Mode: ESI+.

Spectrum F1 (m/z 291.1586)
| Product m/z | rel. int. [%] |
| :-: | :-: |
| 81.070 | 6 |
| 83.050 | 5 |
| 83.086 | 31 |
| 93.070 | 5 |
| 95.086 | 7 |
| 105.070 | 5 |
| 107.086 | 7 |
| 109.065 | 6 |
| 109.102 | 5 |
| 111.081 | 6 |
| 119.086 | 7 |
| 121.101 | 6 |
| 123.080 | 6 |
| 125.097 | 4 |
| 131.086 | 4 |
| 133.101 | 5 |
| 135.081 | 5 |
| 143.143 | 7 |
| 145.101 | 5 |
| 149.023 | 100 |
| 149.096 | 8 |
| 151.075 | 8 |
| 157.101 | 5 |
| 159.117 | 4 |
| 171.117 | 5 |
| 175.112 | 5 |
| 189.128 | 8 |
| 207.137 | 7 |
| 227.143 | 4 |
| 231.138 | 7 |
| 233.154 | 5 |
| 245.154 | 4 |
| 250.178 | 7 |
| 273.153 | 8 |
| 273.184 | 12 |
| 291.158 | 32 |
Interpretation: Ion formula C17H23O4+; adduct and structure open. Eluted at 507 s.
Peak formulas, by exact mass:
- m/z 291.158 precursor
- m/z 245.154 C16H21O2+ loss of CH2O2
- m/z 233.154 C15H21O2+ loss of C2H2O2
- m/z 231.138 C15H19O2+ loss of C2H4O2
- m/z 227.143 C16H19O+ loss of CH2O2 + H2O
- m/z 207.137 C13H19O2+ loss of C4H4O2
- m/z 189.128 C13H17O+ loss of C4H6O3
- m/z 175.112 C12H15O+ loss of C5H8O3
- m/z 171.117 C13H15+ loss of C4H8O4
- m/z 159.117 C12H15+ loss of C5H8O4
- m/z 157.101 C12H13+ loss of C5H10O4
- m/z 151.075 C9H11O2+ loss of C8H12O2
- m/z 149.096 C10H13O+ loss of C7H10O3
- m/z 149.023 C8H5O3+ loss of C9H18O
- m/z 145.101 C11H13+ loss of C6H10O4
- m/z 143.143 C9H19O+ loss of C8H4O3
- m/z 135.081 C9H11O+ loss of C8H12O3
- m/z 133.101 C10H13+ loss of C7H10O4
- m/z 131.086 C10H11+ loss of C7H12O4
- m/z 125.097 C8H13O+ loss of C9H10O3
- m/z 123.080 C8H11O+ loss of C9H12O3
- m/z 121.101 C9H13+ loss of C8H10O4
- m/z 119.086 C9H11+ loss of C8H12O4
- m/z 111.081 C7H11O+ loss of C10H12O3
- m/z 109.102 C8H13+ loss of C9H10O4
- m/z 109.065 C7H9O+ loss of C10H14O3
- m/z 107.086 C8H11+ loss of C9H12O4
- m/z 105.070 C8H9+ loss of C9H14O4
- m/z 95.086 C7H11+ loss of C10H12O4
- m/z 93.070 C7H9+ loss of C10H14O4
- m/z 83.086 C6H11+
- m/z 83.050 C5H7O+
- m/z 81.070 C6H9+

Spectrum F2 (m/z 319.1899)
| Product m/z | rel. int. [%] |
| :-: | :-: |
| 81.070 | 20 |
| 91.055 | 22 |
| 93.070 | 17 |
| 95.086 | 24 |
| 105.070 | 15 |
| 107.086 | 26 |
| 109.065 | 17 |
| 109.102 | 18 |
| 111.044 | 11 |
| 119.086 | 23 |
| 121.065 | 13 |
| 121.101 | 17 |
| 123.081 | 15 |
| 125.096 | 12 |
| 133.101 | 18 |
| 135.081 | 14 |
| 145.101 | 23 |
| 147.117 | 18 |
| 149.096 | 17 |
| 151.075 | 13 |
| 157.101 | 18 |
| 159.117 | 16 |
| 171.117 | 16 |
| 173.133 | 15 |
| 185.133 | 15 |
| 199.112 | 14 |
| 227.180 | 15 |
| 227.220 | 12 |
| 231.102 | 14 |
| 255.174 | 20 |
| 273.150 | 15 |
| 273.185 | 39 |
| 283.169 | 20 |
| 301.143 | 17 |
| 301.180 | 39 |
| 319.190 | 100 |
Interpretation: Ion formula C19H27O4+; adduct and structure open. Eluted at 508 s.
Peak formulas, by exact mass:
- m/z 319.190 precursor
- m/z 301.180 C19H25O3+ loss of H2O
- m/z 283.169 C19H23O2+ loss of 2 H2O
- m/z 273.185 C18H25O2+ loss of CH2O2
- m/z 273.150 C17H21O3+ loss of C2H6O
- m/z 255.174 C18H23O+ loss of CH2O2 + H2O
- m/z 231.102 C14H15O3+ loss of C5H12O
- m/z 227.180 C17H23+ loss of C2H4O4
- m/z 199.112 C14H15O+ loss of C5H12O3
- m/z 185.133 C14H17+ loss of C5H10O4
- m/z 173.133 C13H17+ loss of C6H10O4
- m/z 171.117 C13H15+ loss of C6H12O4
- m/z 159.117 C12H15+ loss of C7H12O4
- m/z 157.101 C12H13+ loss of C7H14O4
- m/z 151.075 C9H11O2+ loss of C10H16O2
- m/z 149.096 C10H13O+ loss of C9H14O3
- m/z 147.117 C11H15+ loss of C8H12O4
- m/z 145.101 C11H13+ loss of C8H14O4
- m/z 135.081 C9H11O+ loss of C10H16O3
- m/z 133.101 C10H13+ loss of C9H14O4
- m/z 125.096 C8H13O+ loss of C11H14O3
- m/z 123.081 C8H11O+ loss of C11H16O3
- m/z 121.101 C9H13+ loss of C10H14O4
- m/z 121.065 C8H9O+ loss of C11H18O3
- m/z 119.086 C9H11+
- m/z 111.044 C6H7O2+
- m/z 109.102 C8H13+
- m/z 109.065 C7H9O+
- m/z 107.086 C8H11+
- m/z 105.070 C8H9+
- m/z 95.086 C7H11+
- m/z 93.070 C7H9+
- m/z 91.055 C7H7+
- m/z 81.070 C6H9+

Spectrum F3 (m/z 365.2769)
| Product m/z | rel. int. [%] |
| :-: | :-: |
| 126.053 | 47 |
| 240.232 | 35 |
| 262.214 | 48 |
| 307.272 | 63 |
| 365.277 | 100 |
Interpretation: [M+Na]+ of C19H38N2O3: Lauramidopropyl betaine, CCCCCCCCCCCC(=O)NCCC[N+](C)(C)CC(=O)[O-], or an isomer much like it. Eluted at 512 s.
Structure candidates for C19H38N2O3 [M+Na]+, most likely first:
- Lauramidopropyl betaine, CCCCCCCCCCCC(=O)NCCC[N+](C)(C)CC(=O)[O-], p=94%
- something else, p=6%
Peak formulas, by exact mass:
- m/z 365.277 precursor
- m/z 307.272 C17H36N2NaO+ loss of C2H2O2
- m/z 262.214 C15H29NNaO+ loss of C4H9NO2
- m/z 240.232 C15H30NO+ loss of C4H8NNaO2
- m/z 126.053 C4H9NNaO2+

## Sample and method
Source given for the study: environmental samples
Instrument: Q Exactive
Preparation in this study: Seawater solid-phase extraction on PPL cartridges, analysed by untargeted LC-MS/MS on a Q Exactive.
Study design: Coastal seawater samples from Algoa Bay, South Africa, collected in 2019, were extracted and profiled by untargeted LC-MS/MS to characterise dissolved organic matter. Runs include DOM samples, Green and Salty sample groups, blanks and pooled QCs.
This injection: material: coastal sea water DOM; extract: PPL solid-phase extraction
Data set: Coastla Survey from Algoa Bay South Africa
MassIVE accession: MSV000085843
